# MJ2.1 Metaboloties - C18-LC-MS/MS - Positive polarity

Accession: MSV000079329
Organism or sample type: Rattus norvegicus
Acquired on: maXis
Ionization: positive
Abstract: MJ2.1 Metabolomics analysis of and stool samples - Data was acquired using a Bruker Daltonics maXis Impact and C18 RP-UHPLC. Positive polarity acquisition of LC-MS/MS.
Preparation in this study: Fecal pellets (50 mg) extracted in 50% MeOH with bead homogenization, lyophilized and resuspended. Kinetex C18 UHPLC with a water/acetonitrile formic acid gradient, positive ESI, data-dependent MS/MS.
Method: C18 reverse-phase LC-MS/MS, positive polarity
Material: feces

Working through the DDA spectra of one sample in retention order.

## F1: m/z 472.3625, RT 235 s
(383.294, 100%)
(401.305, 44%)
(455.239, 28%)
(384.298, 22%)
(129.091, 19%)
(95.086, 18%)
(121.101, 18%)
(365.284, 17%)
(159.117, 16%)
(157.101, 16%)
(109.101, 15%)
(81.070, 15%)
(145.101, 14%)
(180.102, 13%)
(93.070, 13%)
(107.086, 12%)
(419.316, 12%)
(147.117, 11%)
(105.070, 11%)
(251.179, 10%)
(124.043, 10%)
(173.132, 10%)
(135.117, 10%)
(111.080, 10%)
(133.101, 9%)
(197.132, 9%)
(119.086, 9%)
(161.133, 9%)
Ion C26H50NO6+, likely [M+NH4]+ of C26H46O6; structure open. Likely class: Steroids and steroid derivatives. Estimated probability 0.97.
Annotated peaks: 419.316: C26H43O4+ (2 H2O + NH3 lost) | 401.305: C26H41O3+ (H9NO3 lost) | 383.294: C26H39O2+ (H11NO4 lost) | 251.179: C19H23+ | 197.132: C15H17+ | 180.102: C10H14NO2+ | 173.132: C13H17+ | 161.133: C12H17+ | 159.117: C12H15+ | 157.101: C12H13+ | 147.117: C11H15+ | 145.101: C11H13+ | 135.117: C10H15+ | 133.101: C10H13+ | 129.091: C7H13O2+ | 121.101: C9H13+ | 119.086: C9H11+ | 111.080: C7H11O+ | 109.101: C8H13+ | 107.086: C8H11+ | 105.070: C8H9+ | 95.086: C7H11+ | 93.070: C7H9+ | 81.070: C6H9+

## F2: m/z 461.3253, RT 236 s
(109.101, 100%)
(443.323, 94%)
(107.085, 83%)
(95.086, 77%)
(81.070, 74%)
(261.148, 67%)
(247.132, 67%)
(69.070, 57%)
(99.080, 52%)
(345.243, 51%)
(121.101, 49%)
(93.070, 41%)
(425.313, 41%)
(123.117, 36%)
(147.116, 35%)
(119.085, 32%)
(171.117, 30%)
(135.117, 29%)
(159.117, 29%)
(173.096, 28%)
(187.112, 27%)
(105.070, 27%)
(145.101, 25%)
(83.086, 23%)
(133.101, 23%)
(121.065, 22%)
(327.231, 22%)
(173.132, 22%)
Composition C28H45O5+; not identified further. Estimated probability 0.99.
Annotated peaks: 345.243: C22H33O3+ | 327.231: C22H31O2+ | 261.148: C16H21O3+ | 247.132: C15H19O3+ | 187.112: C13H15O+ | 173.132: C13H17+ | 173.096: C12H13O+ | 171.117: C13H15+ | 159.117: C12H15+ | 147.116: C11H15+ | 145.101: C11H13+ | 135.117: C10H15+ | 133.101: C10H13+ | 123.117: C9H15+ | 121.101: C9H13+ | 121.065: C8H9O+ | 119.085: C9H11+ | 109.101: C8H13+ | 107.085: C8H11+ | 105.070: C8H9+ | 99.080: C6H11O+ | 95.086: C7H11+ | 93.070: C7H9+ | 83.086: C6H11+ | 81.070: C6H9+ | 69.070: C5H9+

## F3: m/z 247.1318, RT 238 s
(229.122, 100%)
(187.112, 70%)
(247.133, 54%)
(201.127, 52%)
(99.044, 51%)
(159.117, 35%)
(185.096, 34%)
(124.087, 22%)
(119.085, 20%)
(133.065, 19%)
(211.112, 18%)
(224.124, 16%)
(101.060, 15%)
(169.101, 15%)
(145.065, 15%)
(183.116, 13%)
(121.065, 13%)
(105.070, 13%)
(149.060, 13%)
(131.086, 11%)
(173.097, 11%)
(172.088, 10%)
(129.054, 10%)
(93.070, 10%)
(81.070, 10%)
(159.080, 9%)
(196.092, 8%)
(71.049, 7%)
Composition C15H19O3+; not identified further. Estimated probability 1.00.
Annotated peaks: 247.133: C15H19O3+ (precursor) | 229.122: C15H17O2+ (H2O lost) | 211.112: C15H15O+ (2 H2O lost) | 201.127: C14H17O+ (CH2O2 lost) | 187.112: C13H15O+ (C2H4O2 lost) | 185.096: C13H13O+ (C2H6O2 lost) | 183.116: C14H15+ (CH2O2 + H2O lost) | 173.097: C12H13O+ (C3H6O2 lost) | 172.088: C12H12O+• | 169.101: C13H13+ (C2H6O3 lost) | 159.117: C12H15+ (C3H4O3 lost) | 159.080: C11H11O+ (C4H8O2 lost) | 149.060: C9H9O2+ (C6H10O lost) | 145.065: C10H9O+ | 133.065: C9H9O+ | 131.086: C10H11+ | 129.054: C6H9O3+ | 121.065: C8H9O+ | 119.085: C9H11+ | 105.070: C8H9+ | 101.060: C5H9O2+ | 99.044: C5H7O2+ | 93.070: C7H9+ | 81.070: C6H9+ | 71.049: C4H7O+
